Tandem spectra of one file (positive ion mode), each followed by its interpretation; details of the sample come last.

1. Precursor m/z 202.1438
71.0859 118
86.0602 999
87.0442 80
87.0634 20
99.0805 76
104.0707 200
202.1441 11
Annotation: Putatively GABA-C6:0 (C10H19NO3, [M+H]+): CCCCCC(=O)NCCCC(=O)O. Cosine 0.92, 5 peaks. Retention time: 3.0 min.
Peak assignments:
  86.0602 C4H8NO+
  87.0442 C4H7O2+ from *CCCC(=O)O
  99.0805 C6H11O+ from *C(=O)CCCCC
  104.0707 C4H10NO2+ from *NCCCC(=O)O
  202.1441 C10H20NO3+ (precursor)

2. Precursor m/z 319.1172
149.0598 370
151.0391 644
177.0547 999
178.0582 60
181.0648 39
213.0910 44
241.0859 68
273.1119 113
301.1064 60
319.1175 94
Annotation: Likely formula C17H18O6 ([M+H]+, ion C17H19O6+). Retention time: 3.0 min.
Chance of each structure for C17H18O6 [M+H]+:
  COc1cc(C(=O)C(CO)c2ccc(O)c(OC)c2)ccc1O (41%)
  Erone, COc1cc(C(=O)C(CO)Oc2ccccc2OC)ccc1O (18%)
  COc1ccc(C(=O)C(O)Cc2ccc(O)c(OC)c2)c(O)c1 (7%)
  COc1ccc(O)c(C(=O)C(CO)c2ccc(OC)c(O)c2)c1 (4%)
  none of these (30%)
Peak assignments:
  149.0598 C9H9O2+
  151.0391 C8H7O3+
  177.0547 C10H9O3+
  213.0910 C14H13O2+
  241.0859 C15H13O3+
  273.1119 C16H17O4+
  301.1064 C17H17O5+
  319.1175 C17H19O6+ (precursor)

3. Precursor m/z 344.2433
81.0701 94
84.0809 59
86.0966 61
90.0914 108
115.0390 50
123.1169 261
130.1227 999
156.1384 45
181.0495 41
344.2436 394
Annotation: Likely formula C18H33NO5 ([M+H]+, ion C18H34NO5+). Retention time: 2.9 min.
Peak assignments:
  81.0701 C6H9+
  84.0809 C5H10N+
  86.0966 C5H12N+
  90.0914 C4H12NO+
  115.0390 C5H7O3+
  123.1169 C9H15+
  130.1227 C7H16NO+
  156.1384 C9H18NO+
  181.0495 C9H9O4+
  344.2436 C18H34NO5+ (precursor)

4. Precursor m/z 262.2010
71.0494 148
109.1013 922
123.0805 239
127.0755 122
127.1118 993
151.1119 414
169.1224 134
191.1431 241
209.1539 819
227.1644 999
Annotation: Likely formula C13H24O4 ([M+NH4]+, ion C13H28NO4+). Retention time: 3.0 min.
Chance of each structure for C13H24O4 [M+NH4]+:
  CC(=O)CCC(O)C1(C)CCC(C(C)(C)O)O1 (11%)
  none of these (89%)
Peak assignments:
  71.0494 C4H7O+
  109.1013 C8H13+
  123.0805 C8H11O+
  127.0755 C7H11O2+
  127.1118 C8H15O+
  151.1119 C10H15O+
  169.1224 C10H17O2+
  191.1431 C13H19O+
  209.1539 C13H21O2+
  227.1644 C13H23O3+

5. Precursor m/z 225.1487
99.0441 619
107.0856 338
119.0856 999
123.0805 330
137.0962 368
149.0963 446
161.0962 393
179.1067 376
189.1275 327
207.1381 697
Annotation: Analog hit: 7-methylidene-10-oxo-4-propan-2-ylundec-5-enoic acid | C=C(C=CC(CCC(=O)O)C(C)C)CCC(C)=O | [M+H]+ | delta -28.0313 | -C2H4. Formula C13H20O3, [M+H]+. The formula is firmer than the structure. Retention time: 2.7 min.
Peak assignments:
  99.0441 C5H7O2+
  107.0856 C8H11+
  119.0856 C9H11+
  123.0805 C8H11O+
  137.0962 C9H13O+
  149.0963 C10H13O+
  161.0962 C11H13O+
  179.1067 C11H15O2+
  189.1275 C13H17O+
  207.1381 C13H19O2+

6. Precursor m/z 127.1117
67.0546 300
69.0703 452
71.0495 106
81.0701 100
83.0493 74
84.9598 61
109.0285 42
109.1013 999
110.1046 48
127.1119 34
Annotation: The ion is C8H15O+. Retention time: 2.9 min.
Peak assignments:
  67.0546 C5H7+
  69.0703 C5H9+
  71.0495 C4H7O+
  81.0701 C6H9+
  83.0493 C5H7O+
  109.1013 C8H13+
  127.1119 C8H15O+ (precursor)

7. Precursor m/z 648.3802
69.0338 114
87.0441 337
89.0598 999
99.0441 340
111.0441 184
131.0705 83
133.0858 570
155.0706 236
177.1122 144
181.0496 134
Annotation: Likely formula C28H54O15 ([M+NH4]+, ion C28H58NO15+). Retention time: 3.0 min.
Chance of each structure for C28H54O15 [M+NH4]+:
  OCCOCCOCCOCCOCCOCCOC1COC2C(OCCOCCOCCOCCOCCO)COC12 (in silico) (14%)
  none of these (86%)
Peak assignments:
  69.0338 C4H5O+
  87.0441 C4H7O2+
  89.0598 C4H9O2+
  99.0441 C5H7O2+
  111.0441 C6H7O2+
  131.0705 C6H11O3+
  133.0858 C6H13O3+
  155.0706 C8H11O3+
  177.1122 C8H17O4+
  181.0496 C9H9O4+

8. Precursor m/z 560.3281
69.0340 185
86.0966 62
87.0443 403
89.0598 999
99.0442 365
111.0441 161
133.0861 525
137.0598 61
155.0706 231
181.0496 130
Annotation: Likely formula C24H46O13 ([M+NH4]+, ion C24H50NO13+). Retention time: 2.9 min.
Peak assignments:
  69.0340 C4H5O+
  87.0443 C4H7O2+
  89.0598 C4H9O2+
  99.0442 C5H7O2+
  111.0441 C6H7O2+
  133.0861 C6H13O3+
  137.0598 C8H9O2+
  155.0706 C8H11O3+
  181.0496 C9H9O4+

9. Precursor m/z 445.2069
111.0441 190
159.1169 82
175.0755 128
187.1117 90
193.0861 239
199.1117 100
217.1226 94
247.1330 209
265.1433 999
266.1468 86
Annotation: [M+H]+ of C21H32O10; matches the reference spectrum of CC(C=CC1(O)C2(C)COC1(C)CC(OC1OC(CO)C(O)C(O)C1O)C2)=CC(=O)O. Regioisomers cannot be ruled out by MS2. Retention time: 2.6 min.
Peak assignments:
  111.0441 C6H7O2+
  159.1169 C12H15+
  175.0755 C11H11O2+
  187.1117 C13H15O+
  193.0861 C11H13O3+
  199.1117 C14H15O+
  217.1226 C14H17O2+
  247.1330 C15H19O3+
  265.1433 C15H21O4+

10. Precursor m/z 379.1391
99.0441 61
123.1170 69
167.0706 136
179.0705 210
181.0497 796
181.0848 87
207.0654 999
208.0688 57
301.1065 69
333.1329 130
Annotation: Likely formula C19H22O8 ([M+H]+, ion C19H23O8+). Retention time: 3.0 min.
Chance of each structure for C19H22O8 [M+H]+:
  COc1cc(C(=O)C(CO)c2cc(OC)c(O)c(OC)c2)cc(OC)c1O (15%)
  COc1cc(C(=O)C(CO)Oc2c(OC)cccc2OC)cc(OC)c1O (7%)
  none of these (78%)
Peak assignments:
  99.0441 C5H7O2+
  123.1170 C9H15+
  167.0706 C9H11O3+
  179.0705 C10H11O3+
  181.0497 C9H9O4+
  207.0654 C11H11O4+
  301.1065 C17H17O5+
  333.1329 C18H21O6+

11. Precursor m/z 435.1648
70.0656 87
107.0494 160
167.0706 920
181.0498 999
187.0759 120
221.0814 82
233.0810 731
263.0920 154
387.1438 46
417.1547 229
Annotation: Likely formula C22H26O9 ([M+H]+, ion C22H27O9+). Retention time: 2.9 min.
Chance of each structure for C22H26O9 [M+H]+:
  Ciwujiatone, COc1cc(C(=O)C2COC(c3cc(OC)c(O)c(OC)c3)C2CO)cc(OC)c1O (45%)
  COc1cc(C2OCC3C2COC3(O)c2cc(OC)c(O)c(OC)c2)cc(OC)c1O (in silico) (3%)
  none of these (52%)
Peak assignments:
  107.0494 C7H7O+
  167.0706 C9H11O3+
  181.0498 C9H9O4+
  187.0759 C12H11O2+
  221.0814 C12H13O4+
  233.0810 C13H13O4+
  263.0920 C14H15O5+
  387.1438 C21H23O7+
  417.1547 C22H25O8+

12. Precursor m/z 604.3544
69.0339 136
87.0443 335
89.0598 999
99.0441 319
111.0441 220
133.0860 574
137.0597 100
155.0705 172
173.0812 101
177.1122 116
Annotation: Likely formula C26H50O14 ([M+NH4]+, ion C26H54NO14+). Retention time: 2.9 min.
Peak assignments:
  69.0339 C4H5O+
  87.0443 C4H7O2+
  89.0598 C4H9O2+
  99.0441 C5H7O2+
  111.0441 C6H7O2+
  133.0860 C6H13O3+
  137.0597 C8H9O2+
  155.0705 C8H11O3+
  173.0812 C8H13O4+
  177.1122 C8H17O4+

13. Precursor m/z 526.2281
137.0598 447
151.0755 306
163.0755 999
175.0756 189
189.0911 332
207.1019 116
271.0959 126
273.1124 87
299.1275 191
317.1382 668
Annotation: Likely formula C25H32O11 ([M+NH4]+, ion C25H36NO11+). Retention time: 2.8 min.
Chance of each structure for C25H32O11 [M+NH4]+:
  4,7'-Epoxy-3'-methoxy-4',5,9,9'-lignanetetrol 9'-glucoside, COc1cc(C2Oc3c(O)cc(CCCO)cc3C2COC2OC(CO)C(O)C(O)C2O)ccc1O (7%)
  COc1cc(CCCO)cc2c1OC(c1ccc(O)c(O)c1)C2COC1OC(CO)C(O)C(O)C1O (in silico) (4%)
  COc1cc(C2Oc3cc(CCCO)c(OC4OC(CO)C(O)C(O)C4O)cc3C2CO)ccc1O (4%)
  none of these (85%)
Peak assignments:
  137.0598 C8H9O2+
  151.0755 C9H11O2+
  163.0755 C10H11O2+
  175.0756 C11H11O2+
  189.0911 C12H13O2+
  207.1019 C12H15O3+
  271.0959 C16H15O4+
  273.1124 C16H17O4+
  299.1275 C18H19O4+
  317.1382 C18H21O5+

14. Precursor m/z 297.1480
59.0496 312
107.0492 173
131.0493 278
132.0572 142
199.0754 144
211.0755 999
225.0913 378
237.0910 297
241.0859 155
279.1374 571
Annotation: The ion is C19H21O3+. Retention time: 2.9 min.
Peak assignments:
  59.0496 C3H7O+
  107.0492 C7H7O+
  131.0493 C9H7O+
  132.0572 C9H8O+•
  199.0754 C13H11O2+
  211.0755 C14H11O2+
  225.0913 C15H13O2+
  237.0910 C16H13O2+
  241.0859 C15H13O3+
  279.1374 C19H19O2+

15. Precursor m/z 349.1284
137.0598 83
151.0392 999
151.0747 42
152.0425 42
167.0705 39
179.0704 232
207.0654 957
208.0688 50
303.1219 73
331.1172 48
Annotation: The ion is C18H21O7+. Retention time: 2.9 min.
Peak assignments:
  137.0598 C8H9O2+
  151.0392 C8H7O3+
  151.0747 C9H11O2+
  179.0704 C10H11O3+
  207.0654 C11H11O4+
  303.1219 C17H19O5+
  331.1172 C18H19O6+

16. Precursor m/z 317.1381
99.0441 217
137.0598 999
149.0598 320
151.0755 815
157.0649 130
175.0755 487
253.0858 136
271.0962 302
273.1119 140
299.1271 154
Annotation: The ion is C18H21O5+. Retention time: 2.7 min.
Peak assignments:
  99.0441 C5H7O2+
  137.0598 C8H9O2+
  149.0598 C9H9O2+
  151.0755 C9H11O2+
  157.0649 C11H9O+
  175.0755 C11H11O2+
  253.0858 C16H13O3+
  271.0962 C16H15O4+
  273.1119 C16H17O4+
  299.1271 C18H19O4+

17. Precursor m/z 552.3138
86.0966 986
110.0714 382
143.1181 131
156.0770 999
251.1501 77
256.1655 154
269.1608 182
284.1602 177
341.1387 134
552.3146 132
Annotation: Likely formula C25H41N7O7 ([M+H]+, ion C25H42N7O7+). Retention time: 2.8 min.
Peak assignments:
  86.0966 C5H12N+
  110.0714 C5H8N3+
  143.1181 C7H15N2O+
  156.0770 C6H10N3O2+
  256.1655 C12H22N3O3+
  284.1602 C13H22N3O4+
  552.3146 C25H42N7O7+ (precursor)

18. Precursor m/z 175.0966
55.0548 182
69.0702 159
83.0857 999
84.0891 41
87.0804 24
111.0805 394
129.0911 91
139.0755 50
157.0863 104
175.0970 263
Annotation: Putatively Suberic acid (C8H14O4, [M+H]+): O=C(O)CCCCCCC(=O)O Shorthand FA 8:1;O2. Retention time: 2.7 min.
Peak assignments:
  55.0548 C4H7+
  69.0702 C5H9+
  83.0857 C6H11+
  87.0804 C5H11O+
  111.0805 C7H11O+
  129.0911 C7H13O2+
  139.0755 C8H11O2+
  157.0863 C8H13O3+
  175.0970 C8H15O4+ (precursor)

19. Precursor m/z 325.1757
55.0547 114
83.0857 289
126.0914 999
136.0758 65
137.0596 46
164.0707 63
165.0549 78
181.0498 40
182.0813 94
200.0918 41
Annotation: Best ion formula, uncertain: C16H25N2O5+. Retention time: 2.9 min.
Peak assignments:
  55.0547 C4H7+
  83.0857 C6H11+
  126.0914 C7H12NO+
  136.0758 C8H10NO+
  137.0596 C8H9O2+
  164.0707 C9H10NO2+
  165.0549 C9H9O3+
  181.0498 C9H9O4+
  182.0813 C9H12NO3+
  200.0918 C9H14NO4+

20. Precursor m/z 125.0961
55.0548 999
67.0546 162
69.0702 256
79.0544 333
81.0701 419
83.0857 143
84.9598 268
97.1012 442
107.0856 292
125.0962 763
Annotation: The ion is C8H13O+. May be an in-source fragment. Retention time: 2.7 min.
Peak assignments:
  55.0548 C4H7+
  67.0546 C5H7+
  69.0702 C5H9+
  79.0544 C6H7+
  81.0701 C6H9+
  83.0857 C6H11+
  97.1012 C7H13+
  107.0856 C8H11+
  125.0962 C8H13O+ (precursor)

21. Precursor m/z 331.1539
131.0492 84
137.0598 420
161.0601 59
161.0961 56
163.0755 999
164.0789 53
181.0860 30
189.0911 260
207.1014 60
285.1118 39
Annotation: Likely formula C19H22O5 ([M+H]+, ion C19H23O5+). Retention time: 2.7 min.
Peak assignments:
  131.0492 C9H7O+
  137.0598 C8H9O2+
  161.0601 C10H9O2+
  161.0961 C11H13O+
  163.0755 C10H11O2+
  189.0911 C12H13O2+
  207.1014 C12H15O3+

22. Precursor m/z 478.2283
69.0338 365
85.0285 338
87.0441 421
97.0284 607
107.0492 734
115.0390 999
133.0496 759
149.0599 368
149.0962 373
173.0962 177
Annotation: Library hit: CC(CCc1ccc(O)cc1)OC1OC(COC2OCC(O)(CO)C2O)C(O)C(O)C1O; C21H32O11; [M+NH4]+. Stereochemistry is not determined. Retention time: 2.6 min.
Peak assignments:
  69.0338 C4H5O+
  85.0285 C4H5O2+
  87.0441 C4H7O2+
  97.0284 C5H5O2+
  107.0492 C7H7O+
  115.0390 C5H7O3+
  133.0496 C5H9O4+
  149.0599 C9H9O2+
  149.0962 C10H13O+
  173.0962 C12H13O+

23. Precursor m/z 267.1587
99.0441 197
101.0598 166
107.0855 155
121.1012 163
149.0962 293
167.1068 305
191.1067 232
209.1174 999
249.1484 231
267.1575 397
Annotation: The ion is C15H23O4+. Retention time: 3.1 min.
Peak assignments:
  99.0441 C5H7O2+
  101.0598 C5H9O2+
  107.0855 C8H11+
  121.1012 C9H13+
  149.0962 C10H13O+
  167.1068 C10H15O2+
  191.1067 C12H15O2+
  209.1174 C12H17O3+
  249.1484 C15H21O3+
  267.1575 C15H23O4+ (precursor)

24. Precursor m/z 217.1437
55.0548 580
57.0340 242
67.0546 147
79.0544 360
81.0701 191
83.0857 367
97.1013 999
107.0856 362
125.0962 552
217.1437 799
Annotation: The ion is C11H21O4+. Retention time: 2.7 min.
Peak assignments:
  55.0548 C4H7+
  57.0340 C3H5O+
  67.0546 C5H7+
  79.0544 C6H7+
  81.0701 C6H9+
  83.0857 C6H11+
  97.1013 C7H13+
  107.0856 C8H11+
  125.0962 C8H13O+
  217.1437 C11H21O4+ (precursor)

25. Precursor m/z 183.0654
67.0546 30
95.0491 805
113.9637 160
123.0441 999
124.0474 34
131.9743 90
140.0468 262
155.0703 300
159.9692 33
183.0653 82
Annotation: [M+H]+, C9H10O4, COc1cc(C=O)cc(OC)c1O, Syringaldehyde [level 2]. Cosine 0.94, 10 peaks. Retention time: 2.6 min.
Peak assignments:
  67.0546 C5H7+
  95.0491 C6H7O+
  123.0441 C7H7O2+
  140.0468 C7H8O3+•
  155.0703 C8H11O3+
  183.0653 C9H11O4+ (precursor)

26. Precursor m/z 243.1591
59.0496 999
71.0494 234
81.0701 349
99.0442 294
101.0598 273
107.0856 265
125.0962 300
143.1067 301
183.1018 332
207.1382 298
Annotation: The ion is C13H23O4+. Retention time: 2.9 min.
Peak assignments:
  59.0496 C3H7O+
  71.0494 C4H7O+
  81.0701 C6H9+
  99.0442 C5H7O2+
  101.0598 C5H9O2+
  107.0856 C8H11+
  125.0962 C8H13O+
  143.1067 C8H15O2+
  183.1018 C10H15O3+
  207.1382 C13H19O2+

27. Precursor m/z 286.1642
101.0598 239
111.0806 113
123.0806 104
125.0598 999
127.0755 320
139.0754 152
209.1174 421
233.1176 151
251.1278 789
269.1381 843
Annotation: Likely formula C14H20O5 ([M+NH4]+, ion C14H24NO5+). Retention time: 3.1 min.
Chance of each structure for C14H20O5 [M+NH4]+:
  CC1(C2CCC(C3(C)CCC(=O)O3)O2)CCC(=O)O1 (47%)
  none of these (53%)
Peak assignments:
  101.0598 C5H9O2+
  111.0806 C7H11O+
  123.0806 C8H11O+
  125.0598 C7H9O2+
  127.0755 C7H11O2+
  139.0754 C8H11O2+
  209.1174 C12H17O3+
  233.1176 C14H17O3+
  251.1278 C14H19O4+
  269.1381 C14H21O5+

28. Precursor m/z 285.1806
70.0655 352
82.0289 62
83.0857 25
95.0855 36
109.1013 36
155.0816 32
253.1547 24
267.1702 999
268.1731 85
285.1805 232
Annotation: The ion is C14H25N2O4+. Retention time: 2.9 min.
Peak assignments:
  70.0655 C4H8N+
  82.0289 C4H4NO+
  267.1702 C14H23N2O3+
  285.1805 C14H25N2O4+ (precursor)

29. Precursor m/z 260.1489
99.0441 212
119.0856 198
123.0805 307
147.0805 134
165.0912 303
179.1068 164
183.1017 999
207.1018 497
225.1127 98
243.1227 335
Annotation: Likely formula C12H18O5 ([M+NH4]+, ion C12H22NO5+). Retention time: 2.8 min.
Chance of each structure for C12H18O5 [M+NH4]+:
  O=C(O)CC1CCC2OC3CC2(CCC3O)O1 (9%)
  8-hydroxy-2,7-dimethyldeca-2,4-dienedioic acid, CC(=CC=CCC(C)C(O)CC(=O)O)C(=O)O (4%)
  none of these (87%)
Peak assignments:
  99.0441 C5H7O2+
  119.0856 C9H11+
  123.0805 C8H11O+
  147.0805 C10H11O+
  165.0912 C10H13O2+
  179.1068 C11H15O2+
  183.1017 C10H15O3+
  207.1018 C12H15O3+
  225.1127 C12H17O4+
  243.1227 C12H19O5+

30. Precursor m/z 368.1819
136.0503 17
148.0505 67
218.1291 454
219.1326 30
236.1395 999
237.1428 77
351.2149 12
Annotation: Likely formula C17H25N3O6 ([M+H]+, ion C17H26N3O6+). Retention time: 2.9 min.
Chance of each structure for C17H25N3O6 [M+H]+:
  CCCCCC(O)c1cnc2ccn(C3OC(CO)C(O)C3O)c(=O)n12 (in silico) (15%)
  none of these (85%)
Peak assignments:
  148.0505 C7H6N3O+
  218.1291 C12H16N3O+
  236.1395 C12H18N3O2+

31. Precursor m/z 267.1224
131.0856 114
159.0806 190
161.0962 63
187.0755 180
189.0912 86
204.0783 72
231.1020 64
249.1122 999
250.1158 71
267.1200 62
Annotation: Likely formula C14H18O5 ([M+H]+, ion C14H19O5+). Retention time: 2.8 min.
Peak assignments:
  131.0856 C10H11+
  159.0806 C11H11O+
  161.0962 C11H13O+
  187.0755 C12H11O2+
  189.0912 C12H13O2+
  231.1020 C14H15O3+
  249.1122 C14H17O4+
  267.1200 C14H19O5+ (precursor)

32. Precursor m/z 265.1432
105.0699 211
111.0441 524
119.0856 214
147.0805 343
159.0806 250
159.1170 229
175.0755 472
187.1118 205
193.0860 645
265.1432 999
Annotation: The ion is C15H21O4+. Retention time: 2.6 min.
Peak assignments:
  105.0699 C8H9+
  111.0441 C6H7O2+
  119.0856 C9H11+
  147.0805 C10H11O+
  159.0806 C11H11O+
  159.1170 C12H15+
  175.0755 C11H11O2+
  187.1118 C13H15O+
  193.0860 C11H13O3+
  265.1432 C15H21O4+ (precursor)

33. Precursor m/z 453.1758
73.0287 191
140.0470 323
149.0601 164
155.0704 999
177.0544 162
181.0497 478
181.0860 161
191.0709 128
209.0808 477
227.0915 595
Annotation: The ion is C22H29O10+. Retention time: 2.9 min.
Peak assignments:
  73.0287 C3H5O2+
  140.0470 C7H8O3+•
  149.0601 C9H9O2+
  155.0704 C8H11O3+
  177.0544 C10H9O3+
  181.0497 C9H9O4+
  181.0860 C10H13O3+
  191.0709 C11H11O3+
  209.0808 C11H13O4+
  227.0915 C11H15O5+

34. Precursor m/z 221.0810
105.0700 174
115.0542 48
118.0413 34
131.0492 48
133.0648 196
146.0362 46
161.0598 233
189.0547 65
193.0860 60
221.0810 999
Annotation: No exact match. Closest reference: Sinapic acid, COc1cc(C=CC(=O)O)cc(OC)c1O ([M+H-H2O]+ 207.0652), shifted by +14.0157 (+CH2). That gives C12H13O4+. Most simply one more CH2 (methylated form or homolog), position undetermined. The scaffold is a hypothesis. Retention time: 2.7 min.
Peak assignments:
  105.0700 C8H9+
  118.0413 C8H6O+•
  131.0492 C9H7O+
  133.0648 C9H9O+
  146.0362 C9H6O2+•
  161.0598 C10H9O2+
  189.0547 C11H9O3+
  193.0860 C11H13O3+
  221.0810 C12H13O4+ (precursor)

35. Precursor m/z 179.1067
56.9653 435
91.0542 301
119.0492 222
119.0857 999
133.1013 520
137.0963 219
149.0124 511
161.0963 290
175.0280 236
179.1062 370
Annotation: The ion is C11H15O2+. May be an in-source fragment. Retention time: 2.7 min.
Peak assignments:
  91.0542 C7H7+
  119.0492 C8H7O+
  119.0857 C9H11+
  133.1013 C10H13+
  137.0963 C9H13O+
  161.0963 C11H13O+
  179.1062 C11H15O2+ (precursor)

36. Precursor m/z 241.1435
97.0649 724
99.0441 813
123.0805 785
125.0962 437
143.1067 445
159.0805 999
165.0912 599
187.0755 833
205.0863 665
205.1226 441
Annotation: The ion is C13H21O4+. Retention time: 3.1 min.
Peak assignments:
  97.0649 C6H9O+
  99.0441 C5H7O2+
  123.0805 C8H11O+
  125.0962 C8H13O+
  143.1067 C8H15O2+
  159.0805 C11H11O+
  165.0912 C10H13O2+
  205.1226 C13H17O2+

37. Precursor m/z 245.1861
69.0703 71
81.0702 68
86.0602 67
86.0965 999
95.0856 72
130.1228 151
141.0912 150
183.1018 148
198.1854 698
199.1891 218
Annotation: Likely formula C12H24N2O3 ([M+H]+, ion C12H25N2O3+). Likely class: Carboxylic acids and derivatives. Retention time: 3.1 min.
Chance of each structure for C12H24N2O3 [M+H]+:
  Leucylleucine, CC(C)CC(N)C(=O)NC(CC(C)C)C(=O)O (16%)
  H-Leu-Ile-OH, CCC(C)C(NC(=O)C(N)CC(C)C)C(=O)O (6%)
  Isoleucylisoleucine, CCC(C)C(N)C(=O)NC(C(=O)O)C(C)CC (4%)
  H-Ile-Leu-OH, CCC(C)C(N)C(=O)NC(CC(C)C)C(=O)O (4%)
  none of these (70%)
Peak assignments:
  69.0703 C5H9+
  81.0702 C6H9+
  86.0602 C4H8NO+
  86.0965 C5H12N+
  95.0856 C7H11+
  130.1228 C7H16NO+
  141.0912 C8H13O2+

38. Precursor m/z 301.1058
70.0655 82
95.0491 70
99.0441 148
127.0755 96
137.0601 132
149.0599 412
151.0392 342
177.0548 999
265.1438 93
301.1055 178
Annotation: The ion is C17H17O5+. Retention time: 3.0 min.
Peak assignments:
  95.0491 C6H7O+
  99.0441 C5H7O2+
  127.0755 C7H11O2+
  137.0601 C8H9O2+
  149.0599 C9H9O2+
  151.0392 C8H7O3+
  177.0548 C10H9O3+
  301.1055 C17H17O5+ (precursor)

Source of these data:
Organism or sample type: Homo sapiens
MS platform: Q Exactive
Study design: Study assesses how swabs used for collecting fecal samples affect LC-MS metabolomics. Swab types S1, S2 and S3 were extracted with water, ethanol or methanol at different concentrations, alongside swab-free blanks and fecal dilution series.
Material: feces
Dose: 1 mg feces
Method: C18 RP-UHPLC Q Exactive positive
Dataset: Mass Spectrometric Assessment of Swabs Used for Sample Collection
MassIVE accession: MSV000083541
